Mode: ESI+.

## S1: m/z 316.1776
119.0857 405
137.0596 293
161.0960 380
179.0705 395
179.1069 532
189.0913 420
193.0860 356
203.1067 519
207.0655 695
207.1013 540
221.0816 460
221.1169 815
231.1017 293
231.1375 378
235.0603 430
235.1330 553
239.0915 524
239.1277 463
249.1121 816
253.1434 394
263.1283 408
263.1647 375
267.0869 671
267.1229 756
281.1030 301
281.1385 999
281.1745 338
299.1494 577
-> Ion C15H26NO6+, likely [M+NH4]+ of C15H22O6; structure open. Estimated probability 0.97. It comes off at 246 s.
Fragment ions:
299.1494 C15H23O6+ (NH3 lost)
281.1385 C15H21O5+ (H2O + NH3 lost)
267.1229 C14H19O5+ (CH7NO lost)
263.1283 C15H19O4+ (2 H2O + NH3 lost)
253.1434 C14H21O4+ (CH5NO2 lost)
249.1121 C14H17O4+ (CH9NO2 lost)
239.1277 C13H19O4+ (C2H7NO2 lost)
239.0915 C12H15O5+ (C3H11NO lost)
235.1330 C14H19O3+ (CH7NO3 lost)
231.1017 C14H15O3+ (CH11NO3 lost)
221.1169 C13H17O3+ (C2H9NO3 lost)
221.0816 C12H13O4+ (C3H13NO2 lost)
207.1013 C12H15O3+
203.1067 C13H15O2+
189.0913 C12H13O2+
179.1069 C11H15O2+
161.0960 C11H13O+
137.0596 C8H9O2+
119.0857 C9H11+

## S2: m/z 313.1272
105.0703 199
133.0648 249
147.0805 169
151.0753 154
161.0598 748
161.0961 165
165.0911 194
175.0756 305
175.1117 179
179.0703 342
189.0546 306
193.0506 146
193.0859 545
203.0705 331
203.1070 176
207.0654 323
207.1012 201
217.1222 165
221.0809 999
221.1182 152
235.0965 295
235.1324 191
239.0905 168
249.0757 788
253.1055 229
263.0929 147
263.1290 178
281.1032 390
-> Ion C15H21O7+, likely [M+H]+ of C15H20O7; structure open. Estimated probability 0.92. It comes off at 247 s.
Fragment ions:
281.1032 C14H17O6+ (CH4O lost)
263.0929 C14H15O5+ (CH6O2 lost)
249.0757 C13H13O5+ (C2H8O2 lost)
235.1324 C14H19O3+ (CH2O4 lost)
235.0965 C13H15O4+ (C2H6O3 lost)
221.1182 C13H17O3+ (C2H4O4 lost)
221.0809 C12H13O4+ (C3H8O3 lost)
217.1222 C14H17O2+ (CH4O5 lost)
207.1012 C12H15O3+
207.0654 C11H11O4+
203.1070 C13H15O2+
203.0705 C12H11O3+
193.0859 C11H13O3+
193.0506 C10H9O4+
179.0703 C10H11O3+
175.1117 C12H15O+
175.0756 C11H11O2+
165.0911 C10H13O2+
161.0961 C11H13O+
161.0598 C10H9O2+
151.0753 C9H11O2+
147.0805 C10H11O+
133.0648 C9H9O+
105.0703 C8H9+

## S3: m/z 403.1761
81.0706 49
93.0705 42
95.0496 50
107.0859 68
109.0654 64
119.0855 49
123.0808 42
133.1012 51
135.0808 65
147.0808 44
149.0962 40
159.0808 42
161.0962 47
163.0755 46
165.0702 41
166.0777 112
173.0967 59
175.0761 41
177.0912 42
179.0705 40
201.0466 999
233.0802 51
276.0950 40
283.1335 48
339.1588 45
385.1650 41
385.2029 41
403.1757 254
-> Ion C22H28ClN2O3+, likely [M+H]+ of C22H27ClN2O3; structure open. Likely class: Benzene and substituted derivatives. Estimated probability 0.96. It comes off at 247 s.
Fragment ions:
403.1757 C22H28ClN2O3+ (precursor)
283.1335 C18H19O3+
179.0705 C10H11O3+
177.0912 C11H13O2+
175.0761 C11H11O2+
173.0967 C12H13O+
166.0777 C13H10+•
165.0702 C13H9+
163.0755 C10H11O2+
161.0962 C11H13O+
159.0808 C11H11O+
149.0962 C10H13O+
147.0808 C10H11O+
135.0808 C9H11O+
133.1012 C10H13+
123.0808 C8H11O+
119.0855 C9H11+
109.0654 C7H9O+
107.0859 C8H11+
95.0496 C6H7O+
93.0705 C7H9+
81.0706 C6H9+

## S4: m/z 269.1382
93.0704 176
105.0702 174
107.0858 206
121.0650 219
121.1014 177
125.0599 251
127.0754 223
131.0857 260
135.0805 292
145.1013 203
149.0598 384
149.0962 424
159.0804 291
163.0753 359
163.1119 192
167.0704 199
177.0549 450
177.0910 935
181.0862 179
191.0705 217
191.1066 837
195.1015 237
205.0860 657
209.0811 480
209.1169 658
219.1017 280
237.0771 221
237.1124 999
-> Composition C14H21O5+; not identified further. Estimated probability 1.00. It comes off at 247 s.
Fragment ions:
237.1124 C13H17O4+ (CH4O lost)
219.1017 C13H15O3+ (CH6O2 lost)
209.1169 C12H17O3+ (C2H4O2 lost)
209.0811 C11H13O4+ (C3H8O lost)
205.0860 C12H13O3+ (C2H8O2 lost)
195.1015 C11H15O3+ (C3H6O2 lost)
191.1066 C12H15O2+ (C2H6O3 lost)
191.0705 C11H11O3+ (C3H10O2 lost)
181.0862 C10H13O3+ (C4H8O2 lost)
177.0910 C11H13O2+ (C3H8O3 lost)
167.0704 C9H11O3+
163.1119 C11H15O+
163.0753 C10H11O2+
159.0804 C11H11O+
149.0962 C10H13O+
149.0598 C9H9O2+
145.1013 C11H13+
135.0805 C9H11O+
131.0857 C10H11+
127.0754 C7H11O2+
125.0599 C7H9O2+
121.1014 C9H13+
121.0650 C8H9O+
107.0858 C8H11+
105.0702 C8H9+
93.0704 C7H9+

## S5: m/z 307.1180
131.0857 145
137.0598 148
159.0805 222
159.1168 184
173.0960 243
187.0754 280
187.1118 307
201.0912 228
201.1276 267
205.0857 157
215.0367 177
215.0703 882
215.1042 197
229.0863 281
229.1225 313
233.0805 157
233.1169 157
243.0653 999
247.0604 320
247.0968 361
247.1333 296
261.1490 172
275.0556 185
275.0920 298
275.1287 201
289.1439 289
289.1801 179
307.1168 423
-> Composition C16H19O6+; not identified further. Estimated probability 0.99. It comes off at 248 s.
Fragment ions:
307.1168 C16H19O6+ (precursor)
275.0920 C15H15O5+ (CH4O lost)
247.0968 C14H15O4+ (C2H4O2 lost)
247.0604 C13H11O5+ (C3H8O lost)
243.0653 C14H11O4+ (C2H8O2 lost)
233.1169 C14H17O3+ (C2H2O3 lost)
233.0805 C13H13O4+ (C3H6O2 lost)
229.1225 C15H17O2+ (CH2O4 lost)
229.0863 C14H13O3+ (C2H6O3 lost)
215.0703 C13H11O3+ (C3H8O3 lost)
205.0857 C12H13O3+
201.1276 C14H17O+
201.0912 C13H13O2+
187.1118 C13H15O+
187.0754 C12H11O2+
173.0960 C12H13O+
159.1168 C12H15+
159.0805 C11H11O+
137.0598 C8H9O2+
131.0857 C10H11+

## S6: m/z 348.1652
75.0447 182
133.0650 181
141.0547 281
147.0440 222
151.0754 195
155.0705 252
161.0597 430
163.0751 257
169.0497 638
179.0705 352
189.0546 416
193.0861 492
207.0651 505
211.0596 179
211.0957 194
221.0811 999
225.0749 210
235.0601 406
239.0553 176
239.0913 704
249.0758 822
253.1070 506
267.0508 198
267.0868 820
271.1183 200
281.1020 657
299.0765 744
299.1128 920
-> Ion C15H26NO8+, likely [M+NH4]+ of C15H22O8; structure open. Estimated probability 0.98. It comes off at 250 s.
Fragment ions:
299.1128 C14H19O7+ (CH7NO lost)
281.1020 C14H17O6+ (CH9NO2 lost)
271.1183 C13H19O6+ (C2H7NO2 lost)
267.0868 C13H15O6+ (C2H11NO2 lost)
253.1070 C13H17O5+ (C2H9NO3 lost)
249.0758 C13H13O5+ (C2H13NO3 lost)
239.0913 C12H15O5+
235.0601 C12H11O5+
221.0811 C12H13O4+
189.0546 C11H9O3+
179.0705 C10H11O3+
169.0497 C8H9O4+
163.0751 C10H11O2+
161.0597 C10H9O2+
155.0705 C8H11O3+
151.0754 C9H11O2+
147.0440 C9H7O2+
141.0547 C7H9O3+
133.0650 C9H9O+
75.0447 C3H7O2+

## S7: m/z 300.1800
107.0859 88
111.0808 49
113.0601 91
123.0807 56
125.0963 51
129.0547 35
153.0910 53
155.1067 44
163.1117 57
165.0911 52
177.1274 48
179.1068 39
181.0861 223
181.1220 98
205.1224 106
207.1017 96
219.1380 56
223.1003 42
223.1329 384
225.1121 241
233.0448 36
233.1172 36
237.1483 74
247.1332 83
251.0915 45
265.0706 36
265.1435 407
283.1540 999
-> Ion C15H26NO5+, likely [M+NH4]+ of C15H22O5; structure open. Estimated probability 0.99. It comes off at 253 s.
Fragment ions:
283.1540 C15H23O5+ (NH3 lost)
265.1435 C15H21O4+ (H2O + NH3 lost)
247.1332 C15H19O3+ (2 H2O + NH3 lost)
237.1483 C14H21O3+ (CH5NO2 lost)
225.1121 C12H17O4+ (C3H9NO lost)
223.1329 C13H19O3+ (C2H7NO2 lost)
219.1380 C14H19O2+ (CH7NO3 lost)
207.1017 C12H15O3+ (C3H11NO2 lost)
205.1224 C13H17O2+ (C2H9NO3 lost)
181.1220 C11H17O2+
181.0861 C10H13O3+
177.1274 C12H17O+
165.0911 C10H13O2+
163.1117 C11H15O+
155.1067 C9H15O2+
153.0910 C9H13O2+
125.0963 C8H13O+
123.0807 C8H11O+
113.0601 C6H9O2+
111.0808 C7H11O+
107.0859 C8H11+

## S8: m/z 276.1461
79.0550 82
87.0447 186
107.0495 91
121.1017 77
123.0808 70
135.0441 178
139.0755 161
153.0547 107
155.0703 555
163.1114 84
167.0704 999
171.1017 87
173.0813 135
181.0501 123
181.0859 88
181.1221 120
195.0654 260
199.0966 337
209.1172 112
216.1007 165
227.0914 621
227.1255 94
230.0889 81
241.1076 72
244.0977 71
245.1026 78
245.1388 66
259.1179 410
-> Ion C12H22NO6+, likely [M+NH4]+ of C12H18O6; structure open. Estimated probability 0.99. It comes off at 260 s.
Fragment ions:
259.1179 C12H19O6+ (NH3 lost)
245.1026 C11H17O6+ (CH5N lost)
241.1076 C12H17O5+ (H2O + NH3 lost)
227.0914 C11H15O5+ (CH7NO lost)
199.0966 C10H15O4+ (C2H7NO2 lost)
195.0654 C10H11O4+ (C2H11NO2 lost)
181.1221 C11H17O2+ (CH5NO4 lost)
181.0859 C10H13O3+ (C2H9NO3 lost)
181.0501 C9H9O4+ (C3H13NO2 lost)
173.0813 C8H13O4+
171.1017 C9H15O3+
167.0704 C9H11O3+
163.1114 C11H15O+
155.0703 C8H11O3+
139.0755 C8H11O2+
135.0441 C8H7O2+
123.0808 C8H11O+
121.1017 C9H13+
107.0495 C7H7O+
87.0447 C4H7O2+
79.0550 C6H7+

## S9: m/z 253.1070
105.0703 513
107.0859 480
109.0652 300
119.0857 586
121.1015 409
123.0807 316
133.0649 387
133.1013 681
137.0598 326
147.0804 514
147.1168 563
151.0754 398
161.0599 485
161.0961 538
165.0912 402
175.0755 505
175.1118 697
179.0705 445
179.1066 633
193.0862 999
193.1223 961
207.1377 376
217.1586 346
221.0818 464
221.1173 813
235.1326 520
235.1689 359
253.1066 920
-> Composition C13H17O5+; not identified further. Estimated probability 0.99. It comes off at 262 s.
Fragment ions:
253.1066 C13H17O5+ (precursor)
221.0818 C12H13O4+ (CH4O lost)
193.0862 C11H13O3+ (C2H4O2 lost)
179.1066 C11H15O2+ (C2H2O3 lost)
179.0705 C10H11O3+ (C3H6O2 lost)
175.1118 C12H15O+ (CH2O4 lost)
175.0755 C11H11O2+ (C2H6O3 lost)
165.0912 C10H13O2+ (C3H4O3 lost)
161.0961 C11H13O+ (C2H4O4 lost)
161.0599 C10H9O2+ (C3H8O3 lost)
151.0754 C9H11O2+
147.1168 C11H15+
147.0804 C10H11O+
137.0598 C8H9O2+
133.1013 C10H13+
133.0649 C9H9O+
123.0807 C8H11O+
121.1015 C9H13+
119.0857 C9H11+
109.0652 C7H9O+
107.0859 C8H11+
105.0703 C8H9+

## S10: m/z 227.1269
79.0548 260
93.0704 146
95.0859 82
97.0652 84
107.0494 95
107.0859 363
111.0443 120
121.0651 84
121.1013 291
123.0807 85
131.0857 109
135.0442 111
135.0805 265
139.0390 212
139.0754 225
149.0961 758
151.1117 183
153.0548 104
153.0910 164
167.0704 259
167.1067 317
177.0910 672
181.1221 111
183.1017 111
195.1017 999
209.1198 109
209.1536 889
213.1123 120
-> Ion C12H19O4+, likely [M+H]+ of C12H18O4; structure open. Estimated probability 0.94. It comes off at 262 s.
Fragment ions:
213.1123 C11H17O4+ (CH2 lost)
195.1017 C11H15O3+ (CH4O lost)
183.1017 C10H15O3+ (C2H4O lost)
181.1221 C11H17O2+ (CH2O2 lost)
177.0910 C11H13O2+ (CH6O2 lost)
167.1067 C10H15O2+ (C2H4O2 lost)
167.0704 C9H11O3+ (C3H8O lost)
153.0910 C9H13O2+ (C3H6O2 lost)
153.0548 C8H9O3+ (C4H10O lost)
151.1117 C10H15O+ (C2H4O3 lost)
149.0961 C10H13O+ (C2H6O3 lost)
139.0754 C8H11O2+ (C4H8O2 lost)
139.0390 C7H7O3+ (C5H12O lost)
135.0805 C9H11O+ (C3H8O3 lost)
131.0857 C10H11+ (C2H8O4 lost)
123.0807 C8H11O+
121.1013 C9H13+
121.0651 C8H9O+
111.0443 C6H7O2+
107.0859 C8H11+
107.0494 C7H7O+
97.0652 C6H9O+
95.0859 C7H11+
93.0704 C7H9+
79.0548 C6H7+

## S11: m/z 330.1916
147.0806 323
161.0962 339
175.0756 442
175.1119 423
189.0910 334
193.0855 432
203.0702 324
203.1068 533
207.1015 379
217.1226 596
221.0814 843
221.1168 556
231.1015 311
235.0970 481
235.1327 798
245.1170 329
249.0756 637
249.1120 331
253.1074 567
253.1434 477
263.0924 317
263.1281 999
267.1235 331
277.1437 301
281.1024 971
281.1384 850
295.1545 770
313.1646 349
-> Ion C16H28NO6+, likely [M+NH4]+ of C16H24O6; structure open. Estimated probability 0.95. It comes off at 263 s.
Fragment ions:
313.1646 C16H25O6+ (NH3 lost)
295.1545 C16H23O5+ (H2O + NH3 lost)
281.1384 C15H21O5+ (CH7NO lost)
277.1437 C16H21O4+ (2 H2O + NH3 lost)
267.1235 C14H19O5+ (C2H9NO lost)
263.1281 C15H19O4+ (CH9NO2 lost)
253.1434 C14H21O4+ (C2H7NO2 lost)
253.1074 C13H17O5+ (C3H11NO lost)
249.1120 C14H17O4+ (C2H11NO2 lost)
245.1170 C15H17O3+ (CH11NO3 lost)
235.1327 C14H19O3+ (C2H9NO3 lost)
235.0970 C13H15O4+ (C3H13NO2 lost)
231.1015 C14H15O3+ (C2H13NO3 lost)
221.1168 C13H17O3+
217.1226 C14H17O2+
203.1068 C13H15O2+
175.1119 C12H15O+
175.0756 C11H11O2+
161.0962 C11H13O+
147.0806 C10H11O+

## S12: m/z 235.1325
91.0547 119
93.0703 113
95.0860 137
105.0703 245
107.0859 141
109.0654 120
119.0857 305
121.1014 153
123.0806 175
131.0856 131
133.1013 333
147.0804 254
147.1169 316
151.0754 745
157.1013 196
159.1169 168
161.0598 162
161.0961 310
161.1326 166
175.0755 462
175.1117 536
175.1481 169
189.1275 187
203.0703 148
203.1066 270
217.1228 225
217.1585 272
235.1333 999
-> Composition C14H19O3+; not identified further. Estimated probability 1.00. Possibly an in-source product of S11. It comes off at 265 s.
Fragment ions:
235.1333 C14H19O3+ (precursor)
217.1228 C14H17O2+ (H2O lost)
203.1066 C13H15O2+ (CH4O lost)
189.1275 C13H17O+ (CH2O2 lost)
175.1117 C12H15O+ (C2H4O2 lost)
175.0755 C11H11O2+ (C3H8O lost)
161.1326 C12H17+ (C2H2O3 lost)
161.0961 C11H13O+ (C3H6O2 lost)
161.0598 C10H9O2+ (C4H10O lost)
159.1169 C12H15+ (C2H4O3 lost)
157.1013 C12H13+ (C2H6O3 lost)
151.0754 C9H11O2+ (C5H8O lost)
147.1169 C11H15+ (C3H4O3 lost)
147.0804 C10H11O+ (C4H8O2 lost)
133.1013 C10H13+
131.0856 C10H11+
123.0806 C8H11O+
121.1014 C9H13+
119.0857 C9H11+
109.0654 C7H9O+
107.0859 C8H11+
105.0703 C8H9+
95.0860 C7H11+
93.0703 C7H9+
91.0547 C7H7+

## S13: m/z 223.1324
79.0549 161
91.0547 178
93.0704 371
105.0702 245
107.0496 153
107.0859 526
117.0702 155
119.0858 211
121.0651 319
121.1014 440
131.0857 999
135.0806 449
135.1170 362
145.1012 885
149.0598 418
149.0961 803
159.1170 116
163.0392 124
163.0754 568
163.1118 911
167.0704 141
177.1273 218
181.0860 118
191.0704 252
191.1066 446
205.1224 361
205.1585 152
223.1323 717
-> Composition C13H19O3+; not identified further. Estimated probability 1.00. It comes off at 268 s.
Fragment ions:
223.1323 C13H19O3+ (precursor)
205.1224 C13H17O2+ (H2O lost)
191.1066 C12H15O2+ (CH4O lost)
181.0860 C10H13O3+ (C3H6 lost)
177.1273 C12H17O+ (CH2O2 lost)
167.0704 C9H11O3+ (C4H8 lost)
163.1118 C11H15O+ (C2H4O2 lost)
163.0754 C10H11O2+ (C3H8O lost)
159.1170 C12H15+ (CH2O2 + H2O lost)
149.0961 C10H13O+ (C3H6O2 lost)
149.0598 C9H9O2+ (C4H10O lost)
145.1012 C11H13+ (C2H6O3 lost)
135.1170 C10H15+ (C3H4O3 lost)
135.0806 C9H11O+ (C4H8O2 lost)
131.0857 C10H11+ (C3H8O3 lost)
121.1014 C9H13+
121.0651 C8H9O+
119.0858 C9H11+
117.0702 C9H9+
107.0859 C8H11+
107.0496 C7H7O+
105.0702 C8H9+
93.0704 C7H9+
91.0547 C7H7+
79.0549 C6H7+

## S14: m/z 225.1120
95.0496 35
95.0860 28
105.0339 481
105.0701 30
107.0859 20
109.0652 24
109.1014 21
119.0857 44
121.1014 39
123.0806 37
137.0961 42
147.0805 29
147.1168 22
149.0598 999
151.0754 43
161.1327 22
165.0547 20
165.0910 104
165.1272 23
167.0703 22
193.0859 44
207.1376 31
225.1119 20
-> Composition C12H17O4+; not identified further. Estimated probability 1.00. It comes off at 273 s.
Fragment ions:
225.1119 C12H17O4+ (precursor)
193.0859 C11H13O3+ (CH4O lost)
165.0910 C10H13O2+ (C2H4O2 lost)
151.0754 C9H11O2+ (C3H6O2 lost)
149.0598 C9H9O2+ (C3H8O2 lost)
137.0961 C9H13O+ (C3H4O3 lost)
119.0857 C9H11+
105.0339 C7H5O+

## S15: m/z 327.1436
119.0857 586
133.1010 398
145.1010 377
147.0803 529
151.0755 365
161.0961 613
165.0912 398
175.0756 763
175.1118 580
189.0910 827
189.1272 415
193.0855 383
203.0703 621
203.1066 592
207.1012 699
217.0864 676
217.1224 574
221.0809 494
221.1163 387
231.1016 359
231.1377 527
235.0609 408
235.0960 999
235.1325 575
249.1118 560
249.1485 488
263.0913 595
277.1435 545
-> Ion C16H23O7+, likely [M+H]+ of C16H22O7; structure open. Estimated probability 0.91. It comes off at 275 s.
Fragment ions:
263.0913 C14H15O5+ (C2H8O2 lost)
249.1485 C15H21O3+ (CH2O4 lost)
249.1118 C14H17O4+ (C2H6O3 lost)
235.1325 C14H19O3+ (C2H4O4 lost)
235.0960 C13H15O4+ (C3H8O3 lost)
231.1377 C15H19O2+ (CH4O5 lost)
231.1016 C14H15O3+ (C2H8O4 lost)
221.0809 C12H13O4+
217.1224 C14H17O2+
217.0864 C13H13O3+
207.1012 C12H15O3+
203.1066 C13H15O2+
193.0855 C11H13O3+
189.1272 C13H17O+
189.0910 C12H13O2+
175.1118 C12H15O+
175.0756 C11H11O2+
165.0912 C10H13O2+
161.0961 C11H13O+
151.0755 C9H11O2+
147.0803 C10H11O+
145.1010 C11H13+
133.1010 C10H13+
119.0857 C9H11+

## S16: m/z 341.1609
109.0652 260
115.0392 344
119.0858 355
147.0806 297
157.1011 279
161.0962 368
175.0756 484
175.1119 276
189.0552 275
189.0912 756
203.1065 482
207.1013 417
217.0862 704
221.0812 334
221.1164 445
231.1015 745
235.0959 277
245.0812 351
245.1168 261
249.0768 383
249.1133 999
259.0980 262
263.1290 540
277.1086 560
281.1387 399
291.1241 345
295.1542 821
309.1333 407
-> Ion C17H25O7+, likely [M+H]+ of C17H24O7; structure open. Estimated probability 0.93. It comes off at 275 s.
Fragment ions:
309.1333 C16H21O6+ (CH4O lost)
295.1542 C16H23O5+ (CH2O2 lost)
291.1241 C16H19O5+ (CH6O2 lost)
281.1387 C15H21O5+ (C2H4O2 lost)
277.1086 C15H17O5+ (C2H8O2 lost)
263.1290 C15H19O4+ (C2H6O3 lost)
259.0980 C15H15O4+ (C2H10O3 lost)
249.1133 C14H17O4+ (C3H8O3 lost)
245.1168 C15H17O3+ (C2H8O4 lost)
245.0812 C14H13O4+ (C3H12O3 lost)
235.0959 C13H15O4+
231.1015 C14H15O3+
221.0812 C12H13O4+
207.1013 C12H15O3+
203.1065 C13H15O2+
189.0912 C12H13O2+
175.1119 C12H15O+
175.0756 C11H11O2+
161.0962 C11H13O+
157.1011 C12H13+
147.0806 C10H11O+
119.0858 C9H11+
115.0392 C5H7O3+
109.0652 C7H9O+

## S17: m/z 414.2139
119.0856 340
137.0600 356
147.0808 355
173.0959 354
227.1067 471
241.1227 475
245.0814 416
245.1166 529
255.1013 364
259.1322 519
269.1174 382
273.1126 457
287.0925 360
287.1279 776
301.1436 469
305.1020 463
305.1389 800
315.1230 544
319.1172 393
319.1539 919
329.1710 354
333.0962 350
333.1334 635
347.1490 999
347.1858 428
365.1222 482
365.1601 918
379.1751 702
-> Ion C20H32NO8+, likely [M+NH4]+ of C20H28O8; structure open. Estimated probability 0.95. It comes off at 276 s.
Fragment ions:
379.1751 C20H27O7+ (H2O + NH3 lost)
365.1601 C19H25O7+ (CH7NO lost)
347.1490 C19H23O6+ (CH9NO2 lost)
333.1334 C18H21O6+ (C2H11NO2 lost)
319.1539 C18H23O5+ (C2H9NO3 lost)
319.1172 C17H19O6+ (C3H13NO2 lost)
315.1230 C18H19O5+ (C2H13NO3 lost)
305.1389 C17H21O5+
301.1436 C18H21O4+
287.1279 C17H19O4+
269.1174 C17H17O3+
227.1067 C15H15O2+
173.0959 C12H13O+
147.0808 C10H11O+
137.0600 C8H9O2+
119.0856 C9H11+

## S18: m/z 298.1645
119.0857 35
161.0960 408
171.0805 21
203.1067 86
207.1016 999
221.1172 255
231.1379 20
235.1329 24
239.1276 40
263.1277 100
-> Composition C15H24NO5+; not identified further. Estimated probability 0.96. It comes off at 278 s.
Fragment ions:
263.1277 C15H19O4+ (H2O + NH3 lost)
221.1172 C13H17O3+ (C2H7NO2 lost)
207.1016 C12H15O3+ (C3H9NO2 lost)
203.1067 C13H15O2+ (C2H9NO3 lost)
161.0960 C11H13O+

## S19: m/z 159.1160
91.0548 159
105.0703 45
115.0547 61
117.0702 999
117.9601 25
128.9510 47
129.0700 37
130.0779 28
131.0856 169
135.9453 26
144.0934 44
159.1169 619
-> Composition C12H15+; not identified further. Estimated probability 0.99. It comes off at 278 s.
Fragment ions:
159.1169 C12H15+ (precursor)
131.0856 C10H11+ (C2H4 lost)
117.0702 C9H9+ (C3H6 lost)
115.0547 C9H7+ (C3H8 lost)
105.0703 C8H9+ (C4H6 lost)
91.0548 C7H7+ (C5H8 lost)

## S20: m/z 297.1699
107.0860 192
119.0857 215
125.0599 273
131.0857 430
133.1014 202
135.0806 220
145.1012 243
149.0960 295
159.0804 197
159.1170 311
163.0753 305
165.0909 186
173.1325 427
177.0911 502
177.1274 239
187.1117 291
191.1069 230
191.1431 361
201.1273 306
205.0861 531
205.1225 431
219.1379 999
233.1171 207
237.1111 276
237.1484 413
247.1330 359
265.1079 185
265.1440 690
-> Composition C16H25O5+; not identified further. Estimated probability 0.99. It comes off at 288 s.
Fragment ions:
265.1440 C15H21O4+ (CH4O lost)
247.1330 C15H19O3+ (CH6O2 lost)
237.1484 C14H21O3+ (C2H4O2 lost)
233.1171 C14H17O3+ (C2H8O2 lost)
219.1379 C14H19O2+ (C2H6O3 lost)
205.1225 C13H17O2+ (C3H8O3 lost)
201.1273 C14H17O+ (C2H8O4 lost)
191.1431 C13H19O+
191.1069 C12H15O2+
187.1117 C13H15O+
177.1274 C12H17O+
177.0911 C11H13O2+
173.1325 C13H17+
165.0909 C10H13O2+
163.0753 C10H11O2+
159.1170 C12H15+
159.0804 C11H11O+
149.0960 C10H13O+
145.1012 C11H13+
135.0806 C9H11O+
133.1014 C10H13+
131.0857 C10H11+
125.0599 C7H9O2+
119.0857 C9H11+
107.0860 C8H11+

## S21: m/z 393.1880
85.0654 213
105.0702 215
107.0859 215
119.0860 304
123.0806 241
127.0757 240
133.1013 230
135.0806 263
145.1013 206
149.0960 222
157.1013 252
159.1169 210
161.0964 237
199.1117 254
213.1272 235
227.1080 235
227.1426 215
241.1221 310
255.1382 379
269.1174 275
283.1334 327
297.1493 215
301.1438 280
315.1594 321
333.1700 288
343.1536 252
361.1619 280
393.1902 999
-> Composition C21H29O7+; not identified further. Estimated probability 0.91. It comes off at 294 s.
Fragment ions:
393.1902 C21H29O7+ (precursor)
343.1536 C20H23O5+ (CH6O2 lost)
333.1700 C19H25O5+ (C2H4O2 lost)
315.1594 C19H23O4+ (C2H6O3 lost)
301.1438 C18H21O4+ (C3H8O3 lost)
297.1493 C19H21O3+ (C2H8O4 lost)
283.1334 C18H19O3+
255.1382 C17H19O2+
241.1221 C16H17O2+
227.1426 C16H19O+
227.1080 C15H15O2+
213.1272 C15H17O+
199.1117 C14H15O+
161.0964 C11H13O+
159.1169 C12H15+
157.1013 C12H13+
149.0960 C10H13O+
145.1013 C11H13+
135.0806 C9H11O+
133.1013 C10H13+
127.0757 C7H11O2+
123.0806 C8H11O+
119.0860 C9H11+
107.0859 C8H11+
105.0702 C8H9+
85.0654 C5H9O+

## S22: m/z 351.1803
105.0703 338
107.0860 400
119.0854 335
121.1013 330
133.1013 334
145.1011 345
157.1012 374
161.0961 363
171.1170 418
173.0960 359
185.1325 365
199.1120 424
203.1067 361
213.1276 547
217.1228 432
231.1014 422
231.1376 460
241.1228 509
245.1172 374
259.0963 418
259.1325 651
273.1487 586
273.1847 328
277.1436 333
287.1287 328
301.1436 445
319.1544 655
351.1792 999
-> Ion C19H27O6+, likely [M+H]+ of C19H26O6; structure open. Estimated probability 0.87. It comes off at 295 s.
Fragment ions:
351.1792 C19H27O6+ (precursor)
319.1544 C18H23O5+ (CH4O lost)
301.1436 C18H21O4+ (CH6O2 lost)
287.1287 C17H19O4+ (C2H8O2 lost)
277.1436 C16H21O4+ (C3H6O2 lost)
273.1847 C18H25O2+ (CH2O4 lost)
273.1487 C17H21O3+ (C2H6O3 lost)
259.1325 C16H19O3+ (C3H8O3 lost)
245.1172 C15H17O3+
241.1228 C16H17O2+
231.1376 C15H19O2+
231.1014 C14H15O3+
217.1228 C14H17O2+
213.1276 C15H17O+
203.1067 C13H15O2+
199.1120 C14H15O+
185.1325 C14H17+
173.0960 C12H13O+
171.1170 C13H15+
161.0961 C11H13O+
157.1012 C12H13+
145.1011 C11H13+
133.1013 C10H13+
121.1013 C9H13+
119.0854 C9H11+
107.0860 C8H11+
105.0703 C8H9+

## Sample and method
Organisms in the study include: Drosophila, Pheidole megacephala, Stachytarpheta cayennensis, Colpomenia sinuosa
Acquired on: Q Exactive
Method: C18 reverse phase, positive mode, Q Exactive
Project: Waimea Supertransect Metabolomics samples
